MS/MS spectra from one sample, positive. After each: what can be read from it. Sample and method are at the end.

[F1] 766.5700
Intense, above 30% of base peak:
184.0722 [C5H15NO4P+],389.3032 [C25H41O3+]
Moderate, 5-30%:
146.9810,280.2984 [C19H38N+],378.2751,625.5131,707.4943 [C41H72O7P+ loss of C3H9N]
Faint, below 5%:
95.0852,121.1006,164.0074,561.5214,766.5729 [C44H81NO7P+ precursor]
Best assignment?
The ion is C44H81NO7P+. Elutes at 56.9 min.

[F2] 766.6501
Intense, above 30% of base peak:
264.2671 [C18H34N+]
Moderate, 5-30%:
184.0721,252.2671 [C17H34N+],282.2776 [C18H36NO+]
Faint, below 5%:
340.3555,588.6046 [C40H78NO+],604.5995
What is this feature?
Ion C46H88NO7+, likely [M+H-H2O]+ of C46H89NO8; structure open. Class: Sphingolipids. Elutes at 59.1 min.

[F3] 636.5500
Intense, above 30% of base peak:
337.2717 [C21H37O3+],339.2877 [C21H39O3+],601.5151 [C39H69O4+ loss of H2O + NH3]
Moderate, 5-30%:
95.0852 [C7H11+],109.1006 [C8H13+],184.0721,263.2356 [C18H31O+],265.2511 [C18H33O+]
Faint, below 5%:
93.0694,97.1007 [C7H13+],107.0852,121.1007 [C9H13+],123.1161,135.1162,137.1315,149.1314,163.1470,245.2248 [C18H29+],247.2398,309.2785,527.4829,545.4891,619.5232
Which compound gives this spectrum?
Head-group and chain ions give diacylglycerol: DG 18:1_18:2, C39H70O5, [M+NH4]+. Chain lengths come from the fragments; sn-positions and double-bond positions are open. Elutes at 57.0 min.

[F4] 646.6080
Intense, above 30% of base peak:
262.2511 [C18H32N+],264.2665 [C18H34N+]
Moderate, 5-30%:
122.8635,174.9601,252.2683 [C17H34N+],280.2619 [C18H34NO+],282.2774 [C18H36NO+],335.8597,382.0388,500.9748,506.4336,573.8372
Identity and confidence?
Fragments are those of a ceramide. Mass fits Cer 42:3;O2, C42H79NO3, as [M+H]+. Elutes at 60.0 min.

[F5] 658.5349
Intense, above 30% of base peak:
313.2717 [C19H37O3+]
Moderate, 5-30%:
95.0851 [C7H11+],109.1006 [C8H13+],119.0850 [C9H11+],257.2472 [C16H33O2+],266.2825 [C18H36N+],311.2349 [C22H31O+],385.2717 [C25H37O3+]
Faint, below 5%:
91.0536 [C7H7+],93.0697,97.1008,105.0689,107.0842,117.0693,121.1006,123.1159,131.0852 [C10H11+],133.1001,135.1162,137.1308,143.0853,145.1002,147.1155,149.1319,161.1314,171.1146,173.1316,185.1313,201.1619,203.1792,211.1470,213.1629,227.1776,239.2358,293.2245 [C22H29+],623.4977
Annotation?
The ion is C41H72NO5+. Elutes at 55.6 min.

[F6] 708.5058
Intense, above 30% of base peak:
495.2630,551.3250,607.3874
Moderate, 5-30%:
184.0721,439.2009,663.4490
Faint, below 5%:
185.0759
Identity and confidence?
No confident match or formula. Elutes at 55.9 min.

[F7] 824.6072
Intense, above 30% of base peak:
184.0721 [C5H15NO4P+],683.5926 [C45H79O4+]
Moderate, 5-30%:
95.0851 [C7H11+],109.1007 [C8H13+],185.0757
Faint, below 5%:
91.0537,93.0695 [C7H9+],97.1007 [C7H13+],105.0693 [C8H9+],107.0849,111.1163,119.0848,121.1006,123.1160,131.0846,133.1004,135.1160,137.1315,145.1002,147.1160,167.9785,186.0763,267.2665,341.3026,343.2976,386.3397 [C26H44NO+],417.3338
What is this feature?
The ion is C47H87NO8P+. Elutes at 58.9 min.

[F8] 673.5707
Intense, above 30% of base peak:
203.1780 [C15H23+],315.2664 [C22H35O+],341.3028 [C21H41O3+]
Moderate, 5-30%:
91.0537 [C7H7+],93.0695 [C7H9+],95.0850 [C7H11+],97.1007 [C7H13+],105.0693 [C8H9+],107.0850 [C8H11+],109.1007 [C8H13+],119.0848 [C9H11+],121.1005 [C9H13+],123.1161 [C9H15+],131.0847 [C10H11+],133.1004 [C10H13+],135.1160 [C10H15+],145.1003 [C11H13+],147.1160 [C11H15+],149.1315 [C11H17+],159.1157 [C12H15+],161.1313 [C12H17+],171.1156 [C13H15+],175.1468 [C13H19+],185.1311 [C14H17+],189.1622 [C14H21+],201.1624 [C15H21+],205.1936 [C15H25+],213.1624 [C16H21+],215.1781 [C16H23+],217.1935 [C16H25+],231.2092 [C17H27+],297.2558 [C22H33+],389.3032 [C25H41O3+]
Faint, below 5%:
117.0692 [C9H9+],199.1466 [C15H19+],245.1884 [C17H25O+]
Annotation?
Ion C43H77O5+, likely [M+H]+ of C43H76O5; structure open. Elutes at 61.2 min.

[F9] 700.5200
Intense, above 30% of base peak:
337.2717 [C21H37O3+]
Moderate, 5-30%:
95.0852 [C7H11+],266.2827 [C18H36N+],311.2562 [C19H35O3+],313.2720 [C19H37O3+],364.2591 [C18H39NO4P+]
Faint, below 5%:
93.0695,97.1008,109.1007 [C8H13+],121.1006,123.1161,133.1004,135.1160,263.2357,339.2880
What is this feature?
The ion is C39H75NO7P+. Elutes at 53.0 min.

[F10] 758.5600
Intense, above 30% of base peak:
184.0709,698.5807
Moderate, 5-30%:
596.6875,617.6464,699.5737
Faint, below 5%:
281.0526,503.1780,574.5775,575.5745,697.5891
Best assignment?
Level 3: PC 34:2 | C42H80NO8P | [M+H]+. Elutes at 57.3 min.

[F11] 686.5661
Intense, above 30% of base peak:
341.3025 [C21H41O3+]
Moderate, 5-30%:
95.0848 [C7H11+],109.1004 [C8H13+],119.0846,121.1004,131.0851 [C10H11+],149.0439 [C5H9O5+],221.0828 [C15H11NO+•],225.0412,239.0937,285.0075,285.2774 [C18H37O2+],287.0028,293.2262,311.2361,341.0153,342.0153,343.0129,355.0684,356.0691,357.0654,359.0258,360.0257,361.0236,385.2702 [C25H37O3+],429.0860,431.0840
Faint, below 5%:
91.0538,105.0693 [C8H9+],107.0849,135.1158,145.1001,159.1159,185.1322,213.1610,227.0368
What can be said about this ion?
[M+NH4]+ of C43H72O5. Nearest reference: DG 18:0_22:6; the fit is partial. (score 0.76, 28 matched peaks). Elutes at 58.4 min.

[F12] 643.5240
Intense, above 30% of base peak:
203.1780 [C15H23+],269.2249 [C20H29+],287.2353 [C20H31O+],313.2499 [C22H33O+],313.2689,339.2877 [C21H39O3+],643.5253 [C41H71O5+ precursor]
Moderate, 5-30%:
93.0694 [C7H9+],95.0851 [C7H11+],109.1007 [C8H13+],119.0849 [C9H11+],121.1005 [C9H13+],123.1158 [C9H15+],131.0848 [C10H11+],133.1003 [C10H13+],135.1160 [C10H15+],147.1159 [C11H15+],149.1316 [C11H17+],159.1157 [C12H15+],161.1314 [C12H17+],171.1160 [C13H15+],173.1315 [C13H17+],175.1469 [C13H19+],185.1311 [C14H17+],187.1470 [C14H19+],189.1626 [C14H21+],199.1464 [C15H19+],201.1624 [C15H21+],215.1780 [C16H23+],245.2249 [C18H29+],259.2402 [C19H31+],295.2408 [C22H31+],361.2715 [C23H37O3+],387.2871 [C25H39O3+],551.4782 [C38H63O2+ loss of C3H8O3],625.5152 [C41H69O4+ loss of H2O]
What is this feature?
Ion C41H71O5+, likely [M+H]+ of C41H70O5; structure open. Elutes at 56.8 min.

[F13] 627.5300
Intense, above 30% of base peak:
95.0851 [C7H11+],105.0694 [C8H9+],109.1007 [C8H13+],269.2249 [C20H29+],287.2353 [C20H31O+],341.3030 [C21H41O3+],627.5300 [C41H71O4+ precursor]
Moderate, 5-30%:
91.0538 [C7H7+],93.0695 [C7H9+],97.1007 [C7H13+],107.0850 [C8H11+],111.1163 [C8H15+],117.0693 [C9H9+],119.0848 [C9H11+],121.1006 [C9H13+],123.1161 [C9H15+],131.0848 [C10H11+],133.1004 [C10H13+],135.1159 [C10H15+],137.1317 [C10H17+],143.0847 [C11H11+],145.1004 [C11H13+],147.1160 [C11H15+],157.1002 [C12H13+],161.0950 [C11H13O+],161.1314 [C12H17+],171.1158 [C13H15+],175.1105 [C12H15O+],175.1472 [C13H19+],185.1312 [C14H17+],189.1626 [C14H21+],199.1467 [C15H19+],203.1779 [C15H23+],243.2095 [C18H27+],267.2666 [C18H35O+],395.3134 [C24H43O4+]
Identity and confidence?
Ion C41H71O4+, likely [M+H-H2O]+ of C41H72O5; structure open. Elutes at 59.1 min.

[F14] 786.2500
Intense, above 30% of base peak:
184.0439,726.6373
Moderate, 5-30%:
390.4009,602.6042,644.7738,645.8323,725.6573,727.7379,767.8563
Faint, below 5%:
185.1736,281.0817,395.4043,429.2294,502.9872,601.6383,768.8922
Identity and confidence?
Unknown. Elutes at 61.8 min.

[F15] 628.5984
Intense, above 30% of base peak:
262.2513 [C18H32N+],264.2669 [C18H34N+]
Moderate, 5-30%:
250.2513 [C17H32N+],280.2617 [C18H34NO+],282.2774 [C18H36NO+]
Faint, below 5%:
252.2669 [C17H34N+],610.5881
Identity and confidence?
Cer 42:3;O2, C42H79NO3, [M+H-H2O]+; ceramide by its class-specific fragments. Elutes at 60.2 min.

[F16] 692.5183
Intense, above 30% of base peak:
184.0721 [C5H15NO4P+],551.4996 [C35H67O4+]
Moderate, 5-30%:
95.0851 [C7H11+],109.1007 [C8H13+],123.1161 [C9H15+],239.2355 [C16H31O+],282.2773 [C18H36NO+],313.2720 [C19H37O3+]
Faint, below 5%:
97.1008,124.9994,137.1316
Best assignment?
The ion is C37H75NO8P+. Elutes at 53.4 min.

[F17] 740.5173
Intense, above 30% of base peak:
313.2718 [C19H37O3+],599.4993 [C39H67O4+]
Moderate, 5-30%:
91.0538 [C7H7+],95.0851 [C7H11+],105.0693 [C8H9+],109.1006 [C8H13+],119.0848 [C9H11+],123.1160 [C9H15+],133.1004 [C10H13+],147.1158 [C11H15+],203.1780 [C15H23+],239.2354 [C16H31O+],330.2768 [C22H36NO+],367.2823 [C22H39O4+]
Faint, below 5%:
93.0694 [C7H9+],97.1007,107.0851,117.0691,121.1006 [C9H13+],123.0799,131.0845 [C10H11+],135.1163,137.1316,145.1000,157.0999,161.1314,171.1156,175.1474,184.0719,185.1312,269.2250 [C20H29+],282.2772,361.2711
Identity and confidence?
Lipid: PE 36:4 (C41H74NO8P, [M+H]+). Elutes at 51.0 min.

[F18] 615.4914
Intense, above 30% of base peak:
615.4916 [C37H68NaO5+ precursor]
Moderate, 5-30%:
95.0851 [C7H11+],109.1004 [C8H13+],313.2718 [C19H37O3+],337.2711,359.2527 [C21H36NaO3+]
Faint, below 5%:
93.0694 [C7H9+],97.1005 [C7H13+],121.1006 [C9H13+],123.1161 [C9H15+],133.1004 [C10H13+],164.9304,185.8246,257.2468 [C16H33O2+],264.2652,266.2854,291.9141,303.2276 [C18H32NaO2+],309.3864,335.2545,339.2811,405.9135,435.4507,551.5608
Best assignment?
Ion C37H68NaO5+, likely [M+Na]+ of C37H68O5; structure open. Class: Glycerolipids. Elutes at 56.8 min.

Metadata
Sample origin: Mus musculus
MS platform: LTQ Orbitrap Velos
Preparation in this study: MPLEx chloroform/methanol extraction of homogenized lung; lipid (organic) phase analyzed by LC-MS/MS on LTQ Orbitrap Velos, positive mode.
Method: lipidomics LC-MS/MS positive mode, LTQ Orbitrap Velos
Material: lung
Time: 7 days
Project: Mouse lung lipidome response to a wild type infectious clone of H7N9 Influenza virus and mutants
